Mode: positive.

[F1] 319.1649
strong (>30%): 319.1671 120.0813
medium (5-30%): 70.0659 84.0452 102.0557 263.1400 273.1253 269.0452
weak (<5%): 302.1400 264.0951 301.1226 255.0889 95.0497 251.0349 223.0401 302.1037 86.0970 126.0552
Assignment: Tentative composition C17H23N2O4+. Confidence 0.84. It comes off at 514 s.
Peaks:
  m/z 319.1671 C17H23N2O4+ precursor
  m/z 302.1400 C17H20NO4+
  m/z 273.1253 C15H17N2O3+
  m/z 263.1400 C14H19N2O3+
  m/z 126.0552 C6H8NO2+
  m/z 120.0813 C8H10N+
  m/z 102.0557 C4H8NO2+
  m/z 95.0497 C6H7O+
  m/z 86.0970 C5H12N+
  m/z 84.0452 C4H6NO+
  m/z 70.0659 C4H8N+

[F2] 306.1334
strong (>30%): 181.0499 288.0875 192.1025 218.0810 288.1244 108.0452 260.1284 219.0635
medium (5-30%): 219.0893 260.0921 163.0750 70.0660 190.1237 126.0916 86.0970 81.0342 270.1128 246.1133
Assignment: Ion formula C16H20NO5+; adduct and structure open. Confidence 1.00. It comes off at 511 s.
Peaks:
  m/z 288.1244 C16H18NO4+
  m/z 270.1128 C16H16NO3+
  m/z 260.1284 C15H18NO3+
  m/z 260.0921 C14H14NO4+
  m/z 246.1133 C14H16NO3+
  m/z 219.0893 C12H13NO3+•
  m/z 192.1025 C11H14NO2+
  m/z 190.1237 C12H16NO+
  m/z 181.0499 C9H9O4+
  m/z 126.0916 C7H12NO+
  m/z 108.0452 C6H6NO+
  m/z 86.0970 C5H12N+
  m/z 81.0342 C5H5O+
  m/z 70.0660 C4H8N+

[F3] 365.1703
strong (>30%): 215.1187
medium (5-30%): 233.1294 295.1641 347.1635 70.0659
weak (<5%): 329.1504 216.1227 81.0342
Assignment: Ion formula C18H25N2O6+; adduct and structure open. Confidence 0.98. It comes off at 507 s.
Peaks:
  m/z 329.1504 C18H21N2O4+
  m/z 233.1294 C13H17N2O2+
  m/z 215.1187 C13H15N2O+
  m/z 81.0342 C5H5O+
  m/z 70.0659 C4H8N+

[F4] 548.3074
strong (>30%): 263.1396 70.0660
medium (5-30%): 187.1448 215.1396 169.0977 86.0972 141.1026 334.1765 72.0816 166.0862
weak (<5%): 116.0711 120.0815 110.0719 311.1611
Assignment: C27H42N5O7+; most likely C27H41N5O7 as [M+H]+. No structure assigned. Likely class: Polypeptides. Confidence 0.99. It comes off at 506 s.
Candidates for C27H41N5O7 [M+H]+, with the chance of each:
  CCC(C)C(NC(=O)C(N)C(C)O)C(=O)NC(C)C(=O)N1CCCC1C(=O)NC(Cc1ccccc1)C(=O)O (in silico) 0.05
  CC(C)CC(NC(=O)C(N)C(C)O)C(=O)NC(C)C(=O)N1CCCC1C(=O)NC(Cc1ccccc1)C(=O)O (in silico) 0.05
  other 0.90
Peaks:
  m/z 334.1765 C17H24N3O4+
  m/z 311.1611 C15H23N2O5+
  m/z 263.1396 C14H19N2O3+
  m/z 215.1396 C10H19N2O3+
  m/z 187.1448 C9H19N2O2+
  m/z 169.0977 C8H13N2O2+
  m/z 166.0862 C9H12NO2+
  m/z 141.1026 C7H13N2O+
  m/z 120.0815 C8H10N+
  m/z 116.0711 C5H10NO2+
  m/z 110.0719 C5H8N3+
  m/z 86.0972 C5H12N+
  m/z 72.0816 C4H10N+
  m/z 70.0660 C4H8N+

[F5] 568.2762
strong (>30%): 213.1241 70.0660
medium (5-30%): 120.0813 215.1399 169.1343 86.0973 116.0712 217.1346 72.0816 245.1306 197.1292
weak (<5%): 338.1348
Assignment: C29H38N5O7+; most likely C29H37N5O7 as [M+H]+. No structure assigned. Confidence 0.95. It comes off at 511 s.
Candidates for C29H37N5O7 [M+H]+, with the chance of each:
  O=C1CCC(C(=O)N2CCCC2C(=O)NC(Cc2ccccc2)C(=O)N2CCCC2C(=O)N2CCCC2C(=O)O)N1 (in silico) 0.21
  other 0.79
Peaks:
  m/z 338.1348 C15H20N3O6+
  m/z 217.1346 C13H17N2O+
  m/z 215.1399 C10H19N2O3+
  m/z 213.1241 C10H17N2O3+
  m/z 197.1292 C10H17N2O2+
  m/z 169.1343 C9H17N2O+
  m/z 120.0813 C8H10N+
  m/z 116.0712 C5H10NO2+
  m/z 86.0973 C5H12N+
  m/z 72.0816 C4H10N+
  m/z 70.0660 C4H8N+

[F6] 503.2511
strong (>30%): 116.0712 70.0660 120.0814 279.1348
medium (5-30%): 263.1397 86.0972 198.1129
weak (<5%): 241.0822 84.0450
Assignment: C25H35N4O7+; most likely C25H34N4O7 as [M+H]+. No structure assigned. Confidence 0.95. It comes off at 514 s.
Peaks:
  m/z 279.1348 C14H19N2O4+
  m/z 263.1397 C14H19N2O3+
  m/z 241.0822 C10H13N2O5+
  m/z 198.1129 C10H16NO3+
  m/z 120.0814 C8H10N+
  m/z 116.0712 C5H10NO2+
  m/z 86.0972 C5H12N+
  m/z 84.0450 C4H6NO+
  m/z 70.0660 C4H8N+

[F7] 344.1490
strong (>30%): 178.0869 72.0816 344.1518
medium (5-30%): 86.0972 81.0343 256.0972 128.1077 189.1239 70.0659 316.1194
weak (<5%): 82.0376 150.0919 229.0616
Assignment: Ion formula C19H22NO5+; adduct and structure open. Confidence 0.90. It comes off at 510 s.
Peaks:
  m/z 344.1518 C19H22NO5+ precursor
  m/z 316.1194 C17H18NO5+
  m/z 256.0972 C15H14NO3+
  m/z 178.0869 C10H12NO2+
  m/z 150.0919 C9H12NO+
  m/z 128.1077 C7H14NO+
  m/z 86.0972 C5H12N+
  m/z 81.0343 C5H5O+
  m/z 72.0816 C4H10N+
  m/z 70.0659 C4H8N+

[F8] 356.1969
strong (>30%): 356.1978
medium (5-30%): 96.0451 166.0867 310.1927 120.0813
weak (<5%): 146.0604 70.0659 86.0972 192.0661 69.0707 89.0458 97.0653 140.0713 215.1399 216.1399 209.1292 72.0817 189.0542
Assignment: C20H26N3O3+; most likely C20H25N3O3 as [M+H]+. No structure assigned. Likely class: Carboxylic acids and derivatives. Confidence 0.85. It comes off at 511 s.
Peaks:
  m/z 356.1978 C20H26N3O3+ precursor
  m/z 310.1927 C19H24N3O+
  m/z 216.1399 C14H18NO+
  m/z 215.1399 C10H19N2O3+
  m/z 209.1292 C11H17N2O2+
  m/z 192.0661 C10H10NO3+
  m/z 166.0867 C9H12NO2+
  m/z 146.0604 C9H8NO+
  m/z 140.0713 C7H10NO2+
  m/z 120.0813 C8H10N+
  m/z 97.0653 C6H9O+
  m/z 96.0451 C5H6NO+
  m/z 86.0972 C5H12N+
  m/z 72.0817 C4H10N+
  m/z 70.0659 C4H8N+
  m/z 69.0707 C5H9+

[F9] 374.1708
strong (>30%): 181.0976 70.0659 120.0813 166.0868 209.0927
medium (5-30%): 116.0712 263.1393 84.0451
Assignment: C19H24N3O5+; most likely C19H23N3O5 as [M+H]+. No structure assigned. Confidence 0.74. It comes off at 509 s.
Candidates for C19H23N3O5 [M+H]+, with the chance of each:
  O=C1CCC(C(=O)N2CCCC2C(=O)NC(Cc2ccccc2)C(=O)O)N1 (in silico) 0.12
  O=C1CCC(C(=O)NC(Cc2ccccc2)C(=O)N2CCCC2C(=O)O)N1 0.05
  other 0.83
Peaks:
  m/z 263.1393 C14H19N2O3+
  m/z 209.0927 C10H13N2O3+
  m/z 181.0976 C9H13N2O2+
  m/z 166.0868 C9H12NO2+
  m/z 120.0813 C8H10N+
  m/z 116.0712 C5H10NO2+
  m/z 84.0451 C4H6NO+
  m/z 70.0659 C4H8N+

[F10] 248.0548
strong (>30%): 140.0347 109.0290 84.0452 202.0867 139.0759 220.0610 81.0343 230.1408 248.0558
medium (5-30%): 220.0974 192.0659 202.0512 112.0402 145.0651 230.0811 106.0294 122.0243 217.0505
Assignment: C12H10NO5+; most likely C12H9NO5 as [M+H]+. No structure assigned. Confidence 0.95. It comes off at 515 s.
Peaks:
  m/z 248.0558 C12H10NO5+ precursor
  m/z 220.0610 C11H10NO4+
  m/z 202.0512 C11H8NO3+
  m/z 192.0659 C10H10NO3+
  m/z 145.0651 C10H9O+
  m/z 140.0347 C6H6NO3+
  m/z 122.0243 C6H4NO2+
  m/z 112.0402 C5H6NO2+
  m/z 109.0290 C6H5O2+
  m/z 106.0294 C6H4NO+
  m/z 84.0452 C4H6NO+
  m/z 81.0343 C5H5O+

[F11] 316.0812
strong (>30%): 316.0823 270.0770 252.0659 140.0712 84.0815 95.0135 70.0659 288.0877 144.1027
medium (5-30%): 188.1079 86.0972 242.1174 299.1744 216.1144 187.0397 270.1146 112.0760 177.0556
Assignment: C16H14NO6+; most likely C16H13NO6 as [M+H]+. No structure assigned. Confidence 0.83. It comes off at 511 s.
Peaks:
  m/z 316.0823 C16H14NO6+ precursor
  m/z 288.0877 C15H14NO5+
  m/z 270.0770 C15H12NO4+
  m/z 252.0659 C15H10NO3+
  m/z 187.0397 C11H7O3+
  m/z 177.0556 C10H9O3+
  m/z 95.0135 C5H3O2+
  m/z 70.0659 C4H8N+

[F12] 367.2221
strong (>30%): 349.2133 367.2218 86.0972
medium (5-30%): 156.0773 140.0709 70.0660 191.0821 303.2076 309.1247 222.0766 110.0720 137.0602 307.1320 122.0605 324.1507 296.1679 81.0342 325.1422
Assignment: Tentative composition C19H31N2O5+. Confidence 0.65. It comes off at 511 s.
Peaks:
  m/z 367.2218 C19H31N2O5+ precursor
  m/z 349.2133 C19H29N2O4+
  m/z 303.2076 C18H27N2O2+
  m/z 222.0766 C11H12NO4+
  m/z 191.0821 C10H11N2O2+
  m/z 140.0709 C7H10NO2+
  m/z 137.0602 C8H9O2+
  m/z 122.0605 C7H8NO+
  m/z 86.0972 C5H12N+
  m/z 81.0342 C5H5O+
  m/z 70.0660 C4H8N+

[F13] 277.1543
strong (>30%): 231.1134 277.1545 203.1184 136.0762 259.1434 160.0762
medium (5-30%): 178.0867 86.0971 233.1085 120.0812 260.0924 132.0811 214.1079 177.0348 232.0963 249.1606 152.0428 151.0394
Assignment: C15H21N2O3+; most likely C15H20N2O3 as [M+H]+. No structure assigned. Likely class: Carboxylic acids and derivatives. Confidence 0.76. It comes off at 510 s.
Peaks:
  m/z 277.1545 C15H21N2O3+ precursor
  m/z 249.1606 C14H21N2O2+
  m/z 231.1134 C13H15N2O2+
  m/z 203.1184 C12H15N2O+
  m/z 178.0867 C10H12NO2+
  m/z 160.0762 C10H10NO+
  m/z 151.0394 C8H7O3+
  m/z 136.0762 C8H10NO+
  m/z 132.0811 C9H10N+
  m/z 120.0812 C8H10N+
  m/z 86.0971 C5H12N+

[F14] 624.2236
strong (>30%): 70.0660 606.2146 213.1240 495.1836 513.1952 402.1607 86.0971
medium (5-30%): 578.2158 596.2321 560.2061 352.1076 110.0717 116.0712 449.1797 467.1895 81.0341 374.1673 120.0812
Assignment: Formula only (level 4): C26H31F2N7O9, [M+H]+. It comes off at 513 s.
Peaks:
  m/z 606.2146 C26H30F2N7O8+
  m/z 596.2321 C25H32F2N7O8+
  m/z 578.2158 C25H31FN6O9+•
  m/z 213.1240 C10H17N2O3+
  m/z 120.0812 C8H10N+
  m/z 116.0712 C5H10NO2+
  m/z 110.0717 C5H8N3+
  m/z 86.0971 C5H12N+
  m/z 70.0660 C4H8N+

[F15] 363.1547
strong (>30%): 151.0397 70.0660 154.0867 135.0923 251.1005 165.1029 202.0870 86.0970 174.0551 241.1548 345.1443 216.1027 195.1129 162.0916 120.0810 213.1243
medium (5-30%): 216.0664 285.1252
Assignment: Formula C18H22N2O6 ([M+H]+), rings plus double bonds: 9. No structure assigned. It comes off at 508 s.
Peaks:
  m/z 285.1252 C16H17N2O3+
  m/z 216.1027 C13H14NO2+
  m/z 216.0664 C12H10NO3+
  m/z 213.1243 C10H17N2O3+
  m/z 202.0870 C12H12NO2+
  m/z 195.1129 C10H15N2O2+
  m/z 174.0551 C10H8NO2+
  m/z 165.1029 C9H13N2O+
  m/z 162.0916 C10H12NO+
  m/z 154.0867 C8H12NO2+
  m/z 151.0397 C8H7O3+
  m/z 135.0923 C8H11N2+
  m/z 120.0810 C8H10N+
  m/z 86.0970 C5H12N+
  m/z 70.0660 C4H8N+

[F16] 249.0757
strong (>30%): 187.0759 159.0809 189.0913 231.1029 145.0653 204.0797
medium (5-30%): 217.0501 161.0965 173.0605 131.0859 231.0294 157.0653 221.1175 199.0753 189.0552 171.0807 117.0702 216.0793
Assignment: Ion formula C13H13O5+; adduct and structure open. Confidence 0.99. It comes off at 512 s.
Peaks:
  m/z 217.0501 C12H9O4+
  m/z 204.0797 C12H12O3+•
  m/z 189.0552 C11H9O3+
  m/z 187.0759 C12H11O2+
  m/z 173.0605 C11H9O2+
  m/z 171.0807 C12H11O+
  m/z 161.0965 C11H13O+
  m/z 159.0809 C11H11O+
  m/z 157.0653 C11H9O+
  m/z 145.0653 C10H9O+
  m/z 131.0859 C10H11+
  m/z 117.0702 C9H9+

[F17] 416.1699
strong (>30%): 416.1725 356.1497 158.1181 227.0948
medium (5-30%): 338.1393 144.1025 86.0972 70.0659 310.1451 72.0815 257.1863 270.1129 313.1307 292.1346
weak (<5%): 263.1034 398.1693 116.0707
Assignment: Formula only (level 4): ion C22H26NO7+; adduct uncertain. It comes off at 509 s.
Peaks:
  m/z 416.1725 C22H26NO7+ precursor
  m/z 356.1497 C20H22NO5+
  m/z 338.1393 C20H20NO4+
  m/z 313.1307 C15H21O7+
  m/z 310.1451 C19H20NO3+
  m/z 292.1346 C19H18NO2+
  m/z 270.1129 C16H16NO3+
  m/z 227.0948 C14H13NO2+•
  m/z 158.1181 C8H16NO2+
  m/z 144.1025 C7H14NO2+
  m/z 116.0707 C5H10NO2+
  m/z 86.0972 C5H12N+
  m/z 72.0815 C4H10N+
  m/z 70.0659 C4H8N+

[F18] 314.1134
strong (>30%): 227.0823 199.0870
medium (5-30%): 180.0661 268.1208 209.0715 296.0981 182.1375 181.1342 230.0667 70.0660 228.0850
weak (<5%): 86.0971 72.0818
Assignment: C16H16N3O4+; most likely C16H15N3O4 as [M+H]+. No structure assigned. Confidence 0.91. It comes off at 513 s.
Candidates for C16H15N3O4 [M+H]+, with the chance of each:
  Cc1nc(C(=O)NC(CO)C(=O)O)cc2c1[nH]c1ccccc12 (in silico) 0.17
  other 0.83
Peaks:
  m/z 227.0823 C13H11N2O2+
  m/z 209.0715 C13H9N2O+
  m/z 199.0870 C12H11N2O+
  m/z 180.0661 C9H10NO3+
  m/z 72.0818 C4H10N+
  m/z 70.0660 C4H8N+

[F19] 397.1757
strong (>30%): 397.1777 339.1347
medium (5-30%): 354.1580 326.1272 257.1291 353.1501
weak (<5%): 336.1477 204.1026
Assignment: C22H25N2O5+; most likely C22H24N2O5 as [M+H]+. No structure assigned. Confidence 0.81. It comes off at 513 s.
Peaks:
  m/z 397.1777 C22H25N2O5+ precursor
  m/z 354.1580 C20H22N2O4+•
  m/z 353.1501 C20H21N2O4+
  m/z 339.1347 C19H19N2O4+
  m/z 326.1272 C18H18N2O4+•
  m/z 257.1291 C15H17N2O2+
  m/z 204.1026 C12H14NO2+

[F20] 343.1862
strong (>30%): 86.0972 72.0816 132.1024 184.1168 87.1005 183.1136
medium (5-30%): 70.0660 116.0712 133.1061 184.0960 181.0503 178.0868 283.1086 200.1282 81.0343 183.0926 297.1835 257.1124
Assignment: C16H27N2O6+; most likely C16H26N2O6 as [M+H]+. No structure assigned. Confidence 0.96. It comes off at 508 s.
Peaks:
  m/z 297.1835 C15H25N2O4+
  m/z 200.1282 C10H18NO3+
  m/z 183.1136 C9H15N2O2+
  m/z 183.0926 C12H11N2+
  m/z 181.0503 C9H9O4+
  m/z 178.0868 C10H12NO2+
  m/z 132.1024 C6H14NO2+
  m/z 116.0712 C5H10NO2+
  m/z 86.0972 C5H12N+
  m/z 81.0343 C5H5O+
  m/z 72.0816 C4H10N+
  m/z 70.0660 C4H8N+

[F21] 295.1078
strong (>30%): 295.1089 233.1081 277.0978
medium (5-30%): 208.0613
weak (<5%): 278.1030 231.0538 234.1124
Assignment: C17H15N2O3+ fits the precursor and fragments; [M+H]+ of C17H14N2O3. Structure not assigned. It comes off at 508 s.
Peaks:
  m/z 295.1089 C17H15N2O3+ precursor
  m/z 277.0978 C17H13N2O2+
  m/z 233.1081 C16H13N2+

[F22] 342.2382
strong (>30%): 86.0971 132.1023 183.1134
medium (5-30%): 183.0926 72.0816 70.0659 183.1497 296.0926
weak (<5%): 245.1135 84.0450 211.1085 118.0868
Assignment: C17H32N3O4+; most likely C17H31N3O4 as [M+H]+. No structure assigned. Confidence 0.98. It comes off at 508 s.
Peaks:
  m/z 211.1085 C10H15N2O3+
  m/z 183.1497 C10H19N2O+
  m/z 183.1134 C9H15N2O2+
  m/z 183.0926 C12H11N2+
  m/z 132.1023 C6H14NO2+
  m/z 118.0868 C5H12NO2+
  m/z 86.0971 C5H12N+
  m/z 84.0450 C4H6NO+
  m/z 72.0816 C4H10N+
  m/z 70.0659 C4H8N+

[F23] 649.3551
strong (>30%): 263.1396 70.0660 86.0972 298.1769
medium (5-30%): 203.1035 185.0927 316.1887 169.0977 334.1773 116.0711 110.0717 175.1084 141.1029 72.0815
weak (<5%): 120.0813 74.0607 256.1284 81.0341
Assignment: Ion formula C31H49N6O9+; adduct and structure open. Likely class: Polypeptides. Confidence 0.99. It comes off at 509 s.
Peaks:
  m/z 334.1773 C17H24N3O4+
  m/z 316.1887 C14H26N3O5+
  m/z 298.1769 C14H24N3O4+
  m/z 263.1396 C14H19N2O3+
  m/z 203.1035 C8H15N2O4+
  m/z 185.0927 C8H13N2O3+
  m/z 175.1084 C7H15N2O3+
  m/z 169.0977 C8H13N2O2+
  m/z 141.1029 C7H13N2O+
  m/z 120.0813 C8H10N+
  m/z 116.0711 C5H10NO2+
  m/z 110.0717 C5H8N3+
  m/z 86.0972 C5H12N+
  m/z 81.0341 C5H5O+
  m/z 74.0607 C3H8NO+
  m/z 72.0815 C4H10N+
  m/z 70.0660 C4H8N+

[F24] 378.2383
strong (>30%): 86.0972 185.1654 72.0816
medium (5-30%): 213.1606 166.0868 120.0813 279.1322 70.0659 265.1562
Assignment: C20H32N3O4+; most likely C20H31N3O4 as [M+H]+. No structure assigned. Likely class: Polypeptides. Confidence 0.98. It comes off at 507 s.
Candidates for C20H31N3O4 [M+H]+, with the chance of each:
  Ile-Val-Phe, CCC(C)C(N)C(=O)NC(C(=O)NC(Cc1ccccc1)C(=O)O)C(C)C 0.44
  Leu-Val-Phe, CC(C)CC(N)C(=O)NC(C(=O)NC(Cc1ccccc1)C(=O)O)C(C)C 0.04
  Val-Ile-Phe, CCC(C)C(NC(=O)C(N)C(C)C)C(=O)NC(Cc1ccccc1)C(=O)O 0.03
  other 0.49
Peaks:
  m/z 265.1562 C14H21N2O3+
  m/z 213.1606 C11H21N2O2+
  m/z 185.1654 C10H21N2O+
  m/z 166.0868 C9H12NO2+
  m/z 120.0813 C8H10N+
  m/z 86.0972 C5H12N+
  m/z 72.0816 C4H10N+
  m/z 70.0659 C4H8N+

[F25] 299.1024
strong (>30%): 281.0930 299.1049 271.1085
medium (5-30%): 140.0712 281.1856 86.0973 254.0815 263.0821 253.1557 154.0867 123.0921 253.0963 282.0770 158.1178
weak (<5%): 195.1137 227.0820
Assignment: C16H15N2O4+; most likely C16H14N2O4 as [M+H]+. No structure assigned. Confidence 0.78. It comes off at 507 s.
Peaks:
  m/z 299.1049 C16H15N2O4+ precursor
  m/z 282.0770 C16H12NO4+
  m/z 281.0930 C16H13N2O3+
  m/z 271.1085 C15H15N2O3+
  m/z 263.0821 C16H11N2O2+
  m/z 254.0815 C15H12NO3+
  m/z 227.0820 C13H11N2O2+
  m/z 140.0712 C7H10NO2+

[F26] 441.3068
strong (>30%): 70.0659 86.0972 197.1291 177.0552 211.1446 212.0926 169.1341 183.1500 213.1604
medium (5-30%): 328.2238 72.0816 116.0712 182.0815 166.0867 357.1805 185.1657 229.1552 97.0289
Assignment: C22H41N4O5+; most likely C22H40N4O5 as [M+H]+. No structure assigned. Confidence 0.97. It comes off at 509 s.
Peaks:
  m/z 328.2238 C16H30N3O4+
  m/z 229.1552 C11H21N2O3+
  m/z 213.1604 C11H21N2O2+
  m/z 212.0926 C10H14NO4+
  m/z 211.1446 C11H19N2O2+
  m/z 197.1291 C10H17N2O2+
  m/z 185.1657 C10H21N2O+
  m/z 183.1500 C10H19N2O+
  m/z 182.0815 C9H12NO3+
  m/z 177.0552 C10H9O3+
  m/z 169.1341 C9H17N2O+
  m/z 166.0867 C9H12NO2+
  m/z 116.0712 C5H10NO2+
  m/z 97.0289 C5H5O2+
  m/z 86.0972 C5H12N+
  m/z 72.0816 C4H10N+
  m/z 70.0659 C4H8N+

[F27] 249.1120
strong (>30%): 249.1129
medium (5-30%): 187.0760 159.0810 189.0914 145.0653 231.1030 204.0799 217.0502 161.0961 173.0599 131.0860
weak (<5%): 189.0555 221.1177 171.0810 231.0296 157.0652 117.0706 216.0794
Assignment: Ion formula C14H17O4+; adduct and structure open. Confidence 1.00. It comes off at 513 s.
Peaks:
  m/z 249.1129 C14H17O4+ precursor
  m/z 231.1030 C14H15O3+
  m/z 221.1177 C13H17O3+
  m/z 216.0794 C13H12O3+•
  m/z 204.0799 C12H12O3+•
  m/z 189.0914 C12H13O2+
  m/z 189.0555 C11H9O3+
  m/z 187.0760 C12H11O2+
  m/z 173.0599 C11H9O2+
  m/z 171.0810 C12H11O+
  m/z 161.0961 C11H13O+
  m/z 159.0810 C11H11O+
  m/z 157.0652 C11H9O+
  m/z 145.0653 C10H9O+
  m/z 131.0860 C10H11+
  m/z 117.0706 C9H9+

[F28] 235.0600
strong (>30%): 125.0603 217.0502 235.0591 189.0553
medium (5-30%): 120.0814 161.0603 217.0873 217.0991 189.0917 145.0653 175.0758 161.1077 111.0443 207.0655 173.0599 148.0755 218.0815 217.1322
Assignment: Ion C12H11O5+; neutral C12H10O5, RDBE 8; structure open. It comes off at 512 s.
Peaks:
  m/z 235.0591 C12H11O5+ precursor
  m/z 217.0502 C12H9O4+
  m/z 207.0655 C11H11O4+
  m/z 189.0553 C11H9O3+
  m/z 173.0599 C11H9O2+
  m/z 161.0603 C10H9O2+
  m/z 145.0653 C10H9O+
  m/z 111.0443 C6H7O2+

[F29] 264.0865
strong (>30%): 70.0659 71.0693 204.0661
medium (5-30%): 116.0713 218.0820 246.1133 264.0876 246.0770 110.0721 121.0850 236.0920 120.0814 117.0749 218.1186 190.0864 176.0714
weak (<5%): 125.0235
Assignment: Ion formula C13H14NO5+; adduct and structure open. Confidence 1.00. It comes off at 513 s.
Peaks:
  m/z 264.0876 C13H14NO5+ precursor
  m/z 246.0770 C13H12NO4+
  m/z 236.0920 C12H14NO4+
  m/z 218.0820 C12H12NO3+
  m/z 204.0661 C11H10NO3+
  m/z 190.0864 C11H12NO2+
  m/z 176.0714 C10H10NO2+
  m/z 125.0235 C6H5O3+
  m/z 120.0814 C8H10N+
  m/z 116.0713 C5H10NO2+
  m/z 70.0659 C4H8N+

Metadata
Source given for the study: cereal vinegar sediment (food)
Instrument: Q Exactive HF-X
Study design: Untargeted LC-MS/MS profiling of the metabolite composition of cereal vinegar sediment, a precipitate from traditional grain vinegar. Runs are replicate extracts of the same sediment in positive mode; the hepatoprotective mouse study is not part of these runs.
Material: cereal vinegar sediment
Extract: 80% methanol
Method: positive mode, HSS T3, Q Exactive HF-X
Study: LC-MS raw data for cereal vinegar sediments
Keywords: cereal vinegar sediment, LC-MS
Accession: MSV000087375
